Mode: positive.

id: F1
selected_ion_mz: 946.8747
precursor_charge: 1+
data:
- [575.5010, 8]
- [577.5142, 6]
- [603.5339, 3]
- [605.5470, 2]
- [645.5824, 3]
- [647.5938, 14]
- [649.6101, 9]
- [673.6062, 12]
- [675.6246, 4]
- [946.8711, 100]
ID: Peaks explained: 675.6246 C44H83O4+, 649.6101 C42H81O4+, 647.5938 C42H79O4+, 575.5010 C37H67O4+. triacylglycerol; TG 57:2; C60H112O6; [M+NH4]+. Sum composition; the individual chains are not resolved. RT 11.3 min.

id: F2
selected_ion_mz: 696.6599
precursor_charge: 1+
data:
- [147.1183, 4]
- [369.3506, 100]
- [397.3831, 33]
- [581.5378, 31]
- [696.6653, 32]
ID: Main product ions: 397.3831 C29H49+, 369.3506 C27H45+. cholesteryl ester; CE 20:1; C47H82O2; [M+NH4]+. Double-bond position and branching are not determined. RT 11.3 min.

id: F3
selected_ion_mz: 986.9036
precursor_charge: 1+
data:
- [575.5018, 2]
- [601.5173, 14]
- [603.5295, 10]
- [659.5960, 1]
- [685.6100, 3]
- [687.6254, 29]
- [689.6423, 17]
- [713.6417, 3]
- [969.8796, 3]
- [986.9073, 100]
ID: Main product ions: 969.8796 C63H117O6+, 713.6417 C47H85O4+, 689.6423 C45H85O4+, 687.6254 C45H83O4+, 685.6100 C45H81O4+, 601.5173 C39H69O4+. triacylglycerol; TG 60:3; C63H116O6; [M+NH4]+. Sum composition; the individual chains are not resolved. RT 11.4 min.

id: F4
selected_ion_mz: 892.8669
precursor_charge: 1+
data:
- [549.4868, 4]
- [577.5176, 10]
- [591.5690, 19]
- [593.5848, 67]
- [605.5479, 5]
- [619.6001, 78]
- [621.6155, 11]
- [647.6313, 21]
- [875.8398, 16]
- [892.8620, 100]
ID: Assigned ions: 647.6313 C43H83O3+, 619.6001 C41H79O3+, 593.5848 C39H77O3+. Level 3: C57H110O5 | [M+NH4]+ | TG O-54:1 or isomer. Sum composition; the individual chains are not resolved. RT 11.5 min.

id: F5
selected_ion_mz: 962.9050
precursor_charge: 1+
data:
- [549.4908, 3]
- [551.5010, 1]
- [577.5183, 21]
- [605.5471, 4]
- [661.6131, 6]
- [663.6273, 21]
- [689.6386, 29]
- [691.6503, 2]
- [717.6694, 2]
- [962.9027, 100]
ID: Main product ions: 663.6273 C43H83O4+, 661.6131 C43H81O4+, 577.5183 C37H69O4+. Level 3: TG 58:1 | C61H116O6 | [M+NH4]+. Sum composition; the individual chains are not resolved. RT 11.6 min.

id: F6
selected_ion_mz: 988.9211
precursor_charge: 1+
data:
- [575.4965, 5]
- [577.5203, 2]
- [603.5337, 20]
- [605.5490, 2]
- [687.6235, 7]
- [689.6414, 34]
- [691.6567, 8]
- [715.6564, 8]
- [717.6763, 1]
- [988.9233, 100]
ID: Fragment formulas: 715.6564 C47H87O4+, 691.6567 C45H87O4+, 689.6414 C45H85O4+, 603.5337 C39H71O4+. triacylglycerol; TG 60:2; C63H118O6; [M+NH4]+. Sum composition; the individual chains are not resolved. RT 11.6 min.

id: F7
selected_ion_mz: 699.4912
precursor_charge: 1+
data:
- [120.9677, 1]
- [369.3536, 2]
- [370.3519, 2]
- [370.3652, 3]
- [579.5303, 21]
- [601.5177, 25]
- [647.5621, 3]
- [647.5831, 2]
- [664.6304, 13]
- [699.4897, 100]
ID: Assigned ions: 601.5177 C37H70NaO4+, 579.5303 C35H72NaO4+. Ion C37H73NaO8P+, likely [M+Na]+ of C37H73O8P; structure open. Likely class: Glycerophospholipids. RT 11.7 min.

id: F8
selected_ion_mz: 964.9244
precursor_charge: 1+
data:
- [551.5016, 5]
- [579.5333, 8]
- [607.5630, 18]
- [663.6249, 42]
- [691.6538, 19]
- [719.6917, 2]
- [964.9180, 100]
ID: Peaks explained: 663.6249 C43H83O4+, 607.5630 C39H75O4+, 579.5333 C37H71O4+. Lipid: TG 58:0 (C61H118O6, [M+NH4]+). Sum composition; the individual chains are not resolved. RT 11.9 min.

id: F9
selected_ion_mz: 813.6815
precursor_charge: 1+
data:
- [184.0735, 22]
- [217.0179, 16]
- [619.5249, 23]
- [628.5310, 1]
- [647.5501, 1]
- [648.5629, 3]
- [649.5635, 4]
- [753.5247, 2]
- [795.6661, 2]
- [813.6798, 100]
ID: Fragments: 649.5635 C36H78N2O5P+, 647.5501 C36H76N2O5P+, 184.0735 C5H15NO4P+. SM 42:2;O2, C47H93N2O6P, [M+H]+; sphingomyelin by its class-specific fragments. RT 12.7 min.

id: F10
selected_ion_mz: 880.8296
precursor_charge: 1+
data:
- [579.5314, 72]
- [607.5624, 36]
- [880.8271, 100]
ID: Lipid: TG 52:0 (C55H106O6, [M+NH4]+). Sum composition; the individual chains are not resolved. RT 12.7 min.

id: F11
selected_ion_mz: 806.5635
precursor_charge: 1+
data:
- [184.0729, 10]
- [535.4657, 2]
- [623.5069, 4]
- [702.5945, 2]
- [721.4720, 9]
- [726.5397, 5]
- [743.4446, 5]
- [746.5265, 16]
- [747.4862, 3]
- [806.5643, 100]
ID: Peaks explained: 726.5397 C41H77NO7P+, 184.0729 C5H15NO4P+. phosphatidylcholine; PC 38:6; C46H80NO8P; [M+H]+. RT 17.3 min.

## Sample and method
Sample origin: Homo sapiens
Study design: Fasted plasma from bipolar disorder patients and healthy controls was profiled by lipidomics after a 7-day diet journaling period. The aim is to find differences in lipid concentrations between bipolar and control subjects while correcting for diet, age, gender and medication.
Sample metadata: clinical group: healthy control; material: fasted plasma; method: positive mode QTOF
Title: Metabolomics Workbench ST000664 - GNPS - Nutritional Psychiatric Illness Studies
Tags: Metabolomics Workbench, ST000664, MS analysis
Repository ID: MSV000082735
